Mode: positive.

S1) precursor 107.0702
63.044	8 <C2H7O2+>
63.896	3
89.060	100 <C4H9O2+>
107.070	5 <precursor>
-> Ion formula C4H11O3+; adduct and structure open. (p = 1.00). RT = 1219 s.
Ranked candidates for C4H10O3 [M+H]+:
  Diethylene glycol, OCCOCCO, p=0.11
  1,2,4-Butanetriol, OCCC(O)CO, p=0.06
  3-methoxypropane-1,2-diol, COCC(O)CO, p=0.03
  other, p=0.80

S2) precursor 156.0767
58.065	1
82.052	1
83.060	3 <C4H7N2+ (piece *Cc1cnc[nH]1)>
93.045	2 <C5H5N2+>
95.060	7 <C5H7N2+>
110.071	100 <C5H8N3+ histidine immonium>
132.958	2
150.969	1
156.077	20 <precursor>
-> histidine, C6H9N3O2, [M+H]+, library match (level 2). SMILES NC(Cc1cnc[nH]1)C(=O)O. Belongs to Organic acids and derivatives / Carboxylic acids and derivatives. RT = 1221 s

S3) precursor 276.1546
56.050	1 <C3H6N+>
70.065	1 <C4H8N+>
82.065	2 <C5H8N+>
84.044	12 <C4H6NO+>
84.081	100 <C5H10N+>
101.107	1 <C5H13N2+>
102.091	1 <C5H12NO+>
129.102	6 <C6H13N2O+>
130.050	17 <C5H8NO3+ (piece *C(=O)CCC(N)C(=O)O)>
130.086	88 <C6H12NO2+ (piece *CCCCC(N)C(=O)O)>
147.113	34 <C6H15N2O2+ (piece *NCCCCC(N)C(=O)O)>
149.107	1 <C9H13N2+>
167.118	24 <C9H15N2O+>
168.102	1
175.119	1
213.123	19 <C10H17N2O3+>
214.107	2 <C10H16NO4+>
258.145	3 <C11H20N3O4+>
259.128	13 <C11H19N2O5+>
276.154	1 <precursor>
-> C11H21N3O5, [M+H]+, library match (level 2). SMILES NC(CCCCNC(=O)CCC(N)C(=O)O)C(=O)O. Class: Carboxylic acids and derivatives. RT = 1222 s

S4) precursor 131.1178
56.050	1 <C3H6N+>
58.065	1 <C3H8N+>
70.065	1 <C4H8N+>
84.081	1 <C5H10N+>
87.092	1
88.076	5 <C4H10NO+>
113.107	2 <C6H13N2+>
129.102	1
131.118	100 <precursor>
-> [M+H]+ of C6H14N2O. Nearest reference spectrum 1-Piperazineethanol, OCCN1CCNCC1; the fit is partial, so an isomer is as likely. RT = 1222 s

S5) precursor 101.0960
53.003	7
53.039	2
55.055	24 <C4H7+>
57.070	100 <C4H9+>
59.049	5 <C3H7O+>
60.045	4
84.081	1
-> Ion C6H13O+, likely [M+H]+ of C6H12O; structure open. Class: Organooxygen compounds. (p = 0.90). RT = 1222 s.
Ranked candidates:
  n-Butyl vinyl ether, C=COCCCC as [M+H]+, p=0.16
  2-Butoxyethanol, CCCCOCCO as [M+H-H2O]+, p=0.04
  1-ethenoxy-2-methylpropane, C=COCC(C)C as [M+H]+, p=0.04
  3-methylpentanal, CCC(C)CC=O as [M+H]+, p=0.03
  3,3-Dimethylbutyraldehyde, CC(C)(C)CC=O as [M+H]+, p=0.03
  other, p=0.70

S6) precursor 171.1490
55.055	5 <C4H7+>
72.044	57 <C3H6NO+>
83.086	16 <C6H11+>
84.044	1
89.071	80 <C3H9N2O+>
111.092	5 <C6H11N2+>
112.095	2
124.087	1
125.090	4
171.149	100 <precursor>
-> Ion C9H19N2O+, likely [M+H]+ of C9H18N2O; structure open. (p = 0.91). RT = 1224 s.
Ranked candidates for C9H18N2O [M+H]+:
  3-Cyclohexyl-1,1-dimethylurea, CN(C)C(=O)NC1CCCCC1, p=0.28
  other, p=0.72

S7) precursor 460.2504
60.056	9
70.065	100 <C4H8N+>
98.060	9 <C5H8NO+>
112.087	59 <C5H10N3+>
115.087	6 <C5H11N2O+>
126.055	7 <C6H8NO2+>
140.082	13 <C6H10N3O+>
157.098	9 <C7H13N2O2+>
157.108	48 <C6H13N4O+>
167.118	5 <C9H15N2O+>
185.092	29 <C8H13N2O3+>
195.113	10 <C10H15N2O2+>
203.103	4
207.097	9 <C7H15N2O5+>
209.140	12 <C10H17N4O+>
237.134	32 <C11H17N4O2+>
254.160	18
268.129	10 <C12H18N3O4+>
293.172	6
296.172	7 <C13H22N5O3+>
300.154	5
304.150	23 <C12H22N3O6+>
323.182	7
324.166	7 <C14H22N5O4+>
341.192	7 <C14H25N6O4+>
342.177	48 <C14H24N5O5+>
359.203	48 <C14H27N6O5+>
381.224	15 <C17H29N6O4+>
383.191	4
398.251	11 <C17H32N7O4+>
399.197	6 <C16H27N6O6+>
401.203	13 <C17H29N4O7+>
425.213	4 <C18H29N6O6+>
442.241	13 <C18H32N7O6+>
443.224	34 <C18H31N6O7+>
460.251	69 <precursor>
-> Ion C18H34N7O7+, likely [M+H]+ of C18H33N7O7; structure open. Class: Polypeptides. (p = 0.99). RT = 1224 s.
Ranked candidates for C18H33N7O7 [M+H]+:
  CC(O)C(NC(=O)C(CO)NC(=O)C1CCCN1C(=O)C(N)CCCNC(=N)N)C(=O)O (in silico), p=0.10
  other, p=0.90

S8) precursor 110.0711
56.050	5 <C3H6N+>
81.045	3 <C4H5N2+>
82.052	1
82.065	1
83.060	40 <C4H7N2+>
93.045	26 <C5H5N2+>
110.071	100 <precursor>
-> Ion formula C5H8N3+; adduct and structure open. Possibly formed in the source. (p = 1.00). RT = 1224 s

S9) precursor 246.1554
60.056	18
70.065	34 <C4H8N+>
72.081	4 <C4H10N+>
84.081	3 <C5H10N+>
112.087	10 <C5H10N3+>
113.071	3 <C5H9N2O+>
114.066	33 <C4H8N3O+>
114.103	3 <C5H12N3+>
115.087	11 <C5H11N2O+>
116.071	22 <C5H10NO2+>
129.102	1 <C6H13N2O+>
130.086	1
130.097	3 <C5H12N3O+>
133.097	1 <C5H13N2O2+>
140.082	1 <C6H10N3O+>
147.113	1
157.108	4 <C6H13N4O+>
158.092	43 <C6H12N3O2+>
166.097	2
169.097	3 <C8H13N2O2+>
175.119	100 <C6H15N4O2+>
183.124	1 <C8H15N4O+>
184.108	2
185.103	2 <C7H13N4O2+>
186.124	8 <C8H16N3O2+>
187.108	14 <C8H15N2O3+>
211.119	9 <C9H15N4O2+>
212.103	3
228.145	2 <C9H18N5O2+>
229.129	20 <C9H17N4O3+>
246.156	70 <precursor>
-> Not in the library, but it fragments like Valylarginine (CC(C)C(N)C(=O)NC(CCCN=C(N)N)C(=O)O) offset by -28.0313 = -C2H4. Likely C9H19N5O3, observed as [M+H]+. Treat the relationship as a lead only. RT = 1227 s

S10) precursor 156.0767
82.053	1
83.060	3 <C4H7N2+ (piece *Cc1cnc[nH]1)>
93.045	2 <C5H5N2+>
95.060	6 <C5H7N2+>
110.071	100 <C5H8N3+ histidine immonium>
132.958	1
156.077	21 <precursor>
-> Putatively histidine (C6H9N3O2, [M+H]+): NC(Cc1cnc[nH]1)C(=O)O. RT = 1228 s

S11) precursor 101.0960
53.003	6
55.055	26 <C4H7+>
57.070	100 <C4H9+>
59.049	5 <C3H7O+>
60.045	4
84.044	2
-> Ion C6H13O+, likely [M+H]+ of C6H12O; structure open. Class: Organooxygen compounds. (p = 0.90). RT = 1229 s.
Ranked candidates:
  n-Butyl vinyl ether, C=COCCCC as [M+H]+, p=0.16
  2-Butoxyethanol, CCCCOCCO as [M+H-H2O]+, p=0.04
  1-ethenoxy-2-methylpropane, C=COCC(C)C as [M+H]+, p=0.04
  3-methylpentanal, CCC(C)CC=O as [M+H]+, p=0.03
  3,3-Dimethylbutyraldehyde, CC(C)(C)CC=O as [M+H]+, p=0.03
  other, p=0.70

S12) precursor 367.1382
60.081	2
86.096	6 <C5H12N+>
104.107	24 <C5H14NO+>
125.000	2
138.055	1
139.058	1
184.073	100 <C5H15NO4P+>
197.060	2
-> Ion formula C10H29N2O8P2+; adduct and structure open. This ion alone may not settle the call. (p = 0.98). RT = 1231 s

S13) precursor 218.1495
84.081	100 <C5H10N+>
101.107	3
129.102	8 <C6H13N2O+>
130.086	2
147.113	4 <C6H15N2O2+>
184.097	1
201.123	10 <C9H17N2O3+>
218.150	6 <precursor>
-> Ion formula C9H20N3O3+; adduct and structure open. Class: Carboxylic acids and derivatives. (p = 1.00). RT = 1231 s

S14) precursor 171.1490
55.055	5 <C4H7+>
72.044	57 <C3H6NO+>
83.085	17 <C6H11+>
89.071	84 <C3H9N2O+>
111.092	5 <C6H11N2+>
112.095	2
125.090	4
171.149	100 <precursor>
-> Ion C9H19N2O+, likely [M+H]+ of C9H18N2O; structure open. (p = 0.91). RT = 1231 s.
Ranked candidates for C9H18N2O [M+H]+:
  3-Cyclohexyl-1,1-dimethylurea, CN(C)C(=O)NC1CCCCC1, p=0.28
  other, p=0.72

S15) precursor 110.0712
56.050	4 <C3H6N+>
81.045	3 <C4H5N2+>
82.053	2
82.065	1
83.060	40 <C4H7N2+>
93.045	26 <C5H5N2+>
110.071	100 <precursor>
-> Ion formula C5H8N3+; adduct and structure open. Possibly formed in the source. (p = 1.00). RT = 1231 s

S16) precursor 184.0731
60.014	1
60.081	12 <C3H10N+>
71.073	1
86.096	56 <C5H12N+>
98.984	2
104.107	1
125.000	38 <C2H6O4P+>
184.073	100 <precursor>
-> Ion formula C5H15NO4P+; adduct and structure open. Possibly formed in the source. (p = 1.00). RT = 1233 s

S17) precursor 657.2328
60.045	5
84.044	2 <C4H6NO+>
85.028	2 <C4H5O2+>
96.044	4 <C5H6NO+>
98.060	4 <C5H8NO+>
103.039	3 <C4H7O3+>
109.028	1
112.039	2 <C5H6NO2+>
121.028	13 <C7H5O2+>
123.044	1 <C7H7O2+>
126.055	15 <C6H8NO2+>
127.039	1
138.055	100 <C7H8NO2+>
144.066	8 <C6H10NO3+>
150.055	2 <C8H8NO2+>
151.039	4 <C8H7O3+>
154.050	2
166.050	4 <C8H8NO3+>
167.034	20 <C8H7O4+>
168.066	30 <C8H10NO3+>
172.060	3 <C7H10NO4+>
178.050	2 <C9H8NO3+>
179.034	6 <C9H7O4+>
182.045	2 <C8H8NO4+>
184.061	2 <C8H10NO4+>
186.076	12 <C8H12NO4+>
196.060	5 <C9H10NO4+>
197.044	14 <C9H9O5+>
204.087	11 <C8H14NO5+>
214.071	6 <C9H12NO5+>
215.055	4 <C9H11O6+>
232.081	4 <C9H14NO6+>
238.071	2 <C11H12NO5+>
256.081	4 <C11H14NO6+>
274.092	19 <C11H16NO7+>
292.102	4 <C11H18NO8+>
-> [M+H-H2O]+ of 3'-SLN (C25H42N2O19); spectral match. CC(=O)NC1C(O)OC(CO)C(OC2OC(CO)C(O)C(OC3(C(=O)O)CC(O)C(NC(C)=O)C(C(O)C(O)CO)O3)C2O)C1O Could also be 6'-SLN (CC(=O)NC1C(O)OC(CO)C(OC2OC(COC3(C(=O)O)CC(O)C(NC(C)=O)C(C(O)C(O)CO)O3)C(O)C(O)C2O)C1O). RT = 1234 s

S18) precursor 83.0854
53.003	3
53.039	3
55.055	100 <C4H7+>
83.085	9 <precursor>
-> Ion formula C6H11+; adduct and structure open. (p = 0.99). RT = 1234 s

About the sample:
Source: Mus musculus
Mass spectrometer: Thermo Exactive Plus Orbitrap
Treatment: medium control (no LPS, complete medium)
Genotype: wild type
Time: 9 h
Material: bone marrow-derived macrophages
Method: HILIC, positive mode
Sample: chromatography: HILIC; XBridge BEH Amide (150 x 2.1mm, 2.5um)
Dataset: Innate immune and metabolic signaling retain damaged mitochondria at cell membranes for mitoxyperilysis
